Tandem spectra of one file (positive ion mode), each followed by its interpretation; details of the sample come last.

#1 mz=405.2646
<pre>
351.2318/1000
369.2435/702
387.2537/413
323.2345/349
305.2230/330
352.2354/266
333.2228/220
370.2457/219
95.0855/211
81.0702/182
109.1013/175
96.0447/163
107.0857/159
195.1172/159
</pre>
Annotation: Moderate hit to 3a-7,12-diketo-cholanic-acid, CC(CCC(=O)O)C1CCC2C3C(=O)CC4CC(O)CCC4(C)C3CC(=O)C12C; C24H36O5 as [M+H]+. The formula is firmer than the structure. (Steroids and steroid derivatives). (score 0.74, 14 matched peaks). Elutes at 226 s.
Peak formulas, by exact mass: 95.0855 = C7H11+ | 195.1172 = C15H15+ | 333.2228 = C24H29O+ (H8O4 lost) | 351.2318 = C24H31O2+ (3 H2O lost) | 369.2435 = C24H33O3+ (2 H2O lost) | 387.2537 = C24H35O4+ (H2O lost)

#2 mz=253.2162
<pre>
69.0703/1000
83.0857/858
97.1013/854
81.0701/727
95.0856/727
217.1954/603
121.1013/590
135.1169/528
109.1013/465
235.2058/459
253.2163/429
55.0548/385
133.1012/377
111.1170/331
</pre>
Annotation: Ion formula C16H29O2+; adduct and structure open. Class: Fatty Acyls. Confidence 1.00. Elutes at 235 s.
Peak formulas, by exact mass: 55.0548 = C4H7+ | 69.0703 = C5H9+ | 81.0701 = C6H9+ | 83.0857 = C6H11+ | 95.0856 = C7H11+ | 97.1013 = C7H13+ | 109.1013 = C8H13+ | 111.1170 = C8H15+ | 121.1013 = C9H13+ | 133.1012 = C10H13+ | 135.1169 = C10H15+ | 217.1954 = C16H25+ (2 H2O lost) | 235.2058 = C16H27O+ (H2O lost) | 253.2163 = C16H29O2+ (precursor)

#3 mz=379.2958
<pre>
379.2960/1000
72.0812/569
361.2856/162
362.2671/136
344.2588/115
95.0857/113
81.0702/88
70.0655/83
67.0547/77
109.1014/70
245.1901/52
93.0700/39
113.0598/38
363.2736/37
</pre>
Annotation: C22H39N2O3+; most likely C22H38N2O3 as [M+H]+. No structure assigned. Confidence 0.84. Elutes at 231 s.
Peak formulas, by exact mass: 67.0547 = C5H7+ | 70.0655 = C4H8N+ | 72.0812 = C4H10N+ | 81.0702 = C6H9+ | 93.0700 = C7H9+ | 95.0857 = C7H11+ | 109.1014 = C8H13+ | 113.0598 = C6H9O2+ | 245.1901 = C17H25O+ | 344.2588 = C22H34NO2+ (H2O + NH3 lost) | 361.2856 = C22H37N2O2+ (H2O lost) | 362.2671 = C22H36NO3+ (NH3 lost) | 379.2960 = C22H39N2O3+ (precursor)

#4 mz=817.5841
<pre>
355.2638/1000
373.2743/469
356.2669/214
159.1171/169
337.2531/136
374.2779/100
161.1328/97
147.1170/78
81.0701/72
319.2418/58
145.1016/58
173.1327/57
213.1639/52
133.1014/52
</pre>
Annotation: Ion formula C48H81O10+; adduct and structure open. Class: Steroids and steroid derivatives. Confidence 1.00. Elutes at 234 s.
Structure candidates for C24H40O5 [2M+H]+, most likely first: Muricholic acid, CC(CCC(=O)O)C1CCC2C3C(O)C(O)C4CC(O)CCC4(C)C3CCC12C 0.30 | other 0.70
Peak formulas, by exact mass: 81.0701 = C6H9+ | 133.1014 = C10H13+ | 145.1016 = C11H13+ | 147.1170 = C11H15+ | 159.1171 = C12H15+ | 161.1328 = C12H17+ | 173.1327 = C13H17+ | 213.1639 = C16H21+ | 319.2418 = C24H31+ | 337.2531 = C24H33O+ | 355.2638 = C24H35O2+ | 373.2743 = C24H37O3+

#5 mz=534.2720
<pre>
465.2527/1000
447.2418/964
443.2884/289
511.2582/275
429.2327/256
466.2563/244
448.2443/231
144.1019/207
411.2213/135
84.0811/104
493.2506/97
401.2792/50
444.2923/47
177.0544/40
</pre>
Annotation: Unknown. Elutes at 235 s.

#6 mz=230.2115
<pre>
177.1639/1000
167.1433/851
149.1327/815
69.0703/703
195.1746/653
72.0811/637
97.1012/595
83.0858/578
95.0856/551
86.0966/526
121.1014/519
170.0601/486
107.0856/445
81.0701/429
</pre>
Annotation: Ion formula C13H28NO2+; adduct and structure open. Confidence 0.98. Elutes at 229 s.
Peak formulas, by exact mass: 69.0703 = C5H9+ | 81.0701 = C6H9+ | 83.0858 = C6H11+ | 95.0856 = C7H11+ | 97.1012 = C7H13+ | 107.0856 = C8H11+ | 121.1014 = C9H13+ | 149.1327 = C11H17+ (C2H11NO2 lost) | 167.1433 = C11H19O+ (C2H9NO lost) | 177.1639 = C13H21+ (2 H2O + NH3 lost) | 195.1746 = C13H23O+ (H2O + NH3 lost)

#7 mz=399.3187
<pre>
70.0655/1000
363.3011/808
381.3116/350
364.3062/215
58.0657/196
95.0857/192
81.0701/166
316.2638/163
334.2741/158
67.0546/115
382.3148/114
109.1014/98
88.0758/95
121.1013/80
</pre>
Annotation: C22H43N2O4+; most likely C22H42N2O4 as [M+H]+. No structure assigned. Confidence 0.92. Elutes at 234 s.
Peak formulas, by exact mass: 58.0657 = C3H8N+ | 67.0546 = C5H7+ | 70.0655 = C4H8N+ | 81.0701 = C6H9+ | 88.0758 = C4H10NO+ | 95.0857 = C7H11+ | 109.1014 = C8H13+ | 121.1013 = C9H13+ | 316.2638 = C21H34NO+ (CH9NO3 lost) | 334.2741 = C21H36NO2+ (CH7NO2 lost) | 363.3011 = C22H39N2O2+ (2 H2O lost) | 381.3116 = C22H41N2O3+ (H2O lost)

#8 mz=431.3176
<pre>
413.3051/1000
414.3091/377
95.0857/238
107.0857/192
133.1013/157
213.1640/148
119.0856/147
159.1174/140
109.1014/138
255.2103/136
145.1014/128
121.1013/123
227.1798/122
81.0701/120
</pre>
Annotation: [M+H-2H2O]+ of C27H46O6: CC(CCCC(CO)C(=O)O)C1CCC2C3C(O)CC4CC(O)CCC4(C)C3CC(O)C12C, or an isomer much like it. Class: Steroids and steroid derivatives. Confidence 0.90. Elutes at 230 s.
Structure candidates for C27H46O6 [M+H-2H2O]+, most likely first: CC(CCCC(CO)C(=O)O)C1CCC2C3C(O)CC4CC(O)CCC4(C)C3CC(O)C12C 0.32 | CC(CCC(O)C(C)C(=O)O)C1CCC2C3C(O)CC4CC(O)CCC4(C)C3CC(O)C12C 0.07 | CC(CC(O)CC(C)C1CCC2C3C(O)CC4CC(O)CCC4(C)C3CC(O)C12C)C(=O)O 0.04 | other 0.57
Peak formulas, by exact mass: 81.0701 = C6H9+ | 95.0857 = C7H11+ | 107.0857 = C8H11+ | 109.1014 = C8H13+ | 119.0856 = C9H11+ | 121.1013 = C9H13+ | 133.1013 = C10H13+ | 145.1014 = C11H13+ | 159.1174 = C12H15+ | 213.1640 = C16H21+ | 227.1798 = C17H23+ | 255.2103 = C19H27+ | 413.3051 = C27H41O3+ (H2O lost)

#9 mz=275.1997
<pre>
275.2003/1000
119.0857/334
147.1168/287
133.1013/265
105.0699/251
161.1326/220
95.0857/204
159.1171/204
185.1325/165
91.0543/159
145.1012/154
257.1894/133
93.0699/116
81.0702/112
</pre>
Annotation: Ion formula C18H27O2+; adduct and structure open. Class: Fatty Acyls. Confidence 1.00. Elutes at 232 s.
Peak formulas, by exact mass: 81.0702 = C6H9+ | 91.0543 = C7H7+ | 93.0699 = C7H9+ | 95.0857 = C7H11+ | 105.0699 = C8H9+ | 119.0857 = C9H11+ | 133.1013 = C10H13+ | 145.1012 = C11H13+ | 147.1168 = C11H15+ | 159.1171 = C12H15+ | 161.1326 = C12H17+ | 185.1325 = C14H17+ (C4H10O2 lost) | 257.1894 = C18H25O+ (H2O lost) | 275.2003 = C18H27O2+ (precursor)

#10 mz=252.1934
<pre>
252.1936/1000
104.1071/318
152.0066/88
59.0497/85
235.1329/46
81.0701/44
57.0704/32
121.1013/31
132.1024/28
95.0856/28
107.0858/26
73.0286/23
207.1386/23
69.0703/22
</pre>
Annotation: Ion formula C13H27NNaO2+; adduct and structure open. Another ion of the same compound would help confirm this. Confidence 0.96. Elutes at 229 s.
Peak formulas, by exact mass: 57.0704 = C4H9+ | 59.0497 = C3H7O+ | 69.0703 = C5H9+ | 73.0286 = C3H5O2+ | 81.0701 = C6H9+ | 95.0856 = C7H11+ | 104.1071 = C5H14NO+ | 107.0858 = C8H11+ | 121.1013 = C9H13+ | 132.1024 = C6H14NO2+ | 252.1936 = C13H27NNaO2+ (precursor)

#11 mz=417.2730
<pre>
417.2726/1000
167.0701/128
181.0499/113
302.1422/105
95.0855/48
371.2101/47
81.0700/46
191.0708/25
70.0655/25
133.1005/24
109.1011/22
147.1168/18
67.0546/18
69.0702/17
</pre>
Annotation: Ion formula C22H38N2NaO4+; adduct and structure open. Another ion of the same compound would help confirm this. Confidence 0.91. Elutes at 226 s.
Peak formulas, by exact mass: 67.0546 = C5H7+ | 69.0702 = C5H9+ | 70.0655 = C4H8N+ | 81.0700 = C6H9+ | 95.0855 = C7H11+ | 109.1011 = C8H13+ | 133.1005 = C10H13+ | 147.1168 = C11H15+ | 167.0701 = C9H11O3+ | 181.0499 = C9H9O4+ | 191.0708 = C11H11O3+ | 417.2726 = C22H38N2NaO4+ (precursor)

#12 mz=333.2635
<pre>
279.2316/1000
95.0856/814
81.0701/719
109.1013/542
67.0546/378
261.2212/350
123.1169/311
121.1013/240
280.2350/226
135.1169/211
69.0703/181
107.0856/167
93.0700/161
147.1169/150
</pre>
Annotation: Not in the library, but it fragments like 13,14-dihydro Prostaglandin F1-alpha (CCCCCC(O)CCC1C(O)CC(O)C1CCCCCCC(=O)O) offset by -26.0157 = -C2H2. (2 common, 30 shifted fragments) Likely C18H36O5, observed as [M+H]+. Probably C2H2 fewer; the site is not known. The scaffold is a hypothesis. Elutes at 225 s.
Peak formulas, by exact mass: 67.0546 = C5H7+ | 69.0703 = C5H9+ | 81.0701 = C6H9+ | 93.0700 = C7H9+ | 95.0856 = C7H11+ | 107.0856 = C8H11+ | 109.1013 = C8H13+ | 121.1013 = C9H13+ | 123.1169 = C9H15+ | 135.1169 = C10H15+ | 147.1169 = C11H15+ | 261.2212 = C18H29O+ (H8O4 lost) | 279.2316 = C18H31O2+ (3 H2O lost)

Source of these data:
Source: Mus musculus
MS platform: QExactive
Study design: Male DBA/2J mice were treated chronically with paroxetine, an SSRI antidepressant, or vehicle for two weeks. Fecal pellets were collected after 1 and 2 weeks to test how the drug changes the fecal metabolome, especially bile acids.
Material: feces
Time: 2 weeks
Strain: DBA/2J
Project: Mouse Paroxetine administration
